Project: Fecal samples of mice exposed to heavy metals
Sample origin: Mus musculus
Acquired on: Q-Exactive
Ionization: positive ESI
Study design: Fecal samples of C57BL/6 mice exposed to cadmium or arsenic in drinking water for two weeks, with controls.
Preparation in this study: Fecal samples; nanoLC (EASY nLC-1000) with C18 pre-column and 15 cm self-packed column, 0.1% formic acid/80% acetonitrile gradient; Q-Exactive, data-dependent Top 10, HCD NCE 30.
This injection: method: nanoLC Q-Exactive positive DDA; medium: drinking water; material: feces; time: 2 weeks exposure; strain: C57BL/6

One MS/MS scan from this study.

Spectrum(title=1, rt_s=968, precursor=289.1803, charge="1+", mass_to_charge=np.array([271.170,225.164,289.182,169.102,95.086,243.174,81.071,109.102,253.160,107.087,147.118,133.102,189.093,215.108]), relInt=np.array([999,565,403,237,234,218,181,167,156,150,146,145,142,138]), label=["C18H23O2+ (H2O lost)","C17H21+ (CH2O2 + H2O lost)","precursor","C13H13+ (C5H12O3 lost)","C7H11+ (C11H14O3 lost)","C17H23O+ (CH2O2 lost)","C6H9+","C8H13+ (C10H12O3 lost)","C18H21O+ (2 H2O lost)","C8H11+ (C10H14O3 lost)","C11H15+ (C7H10O3 lost)","C10H13+ (C8H12O3 lost)","C12H13O2+ (C6H12O lost)","C14H15O2+ (C4H10O lost)"])
-> Composition C18H25O3+; not identified further.
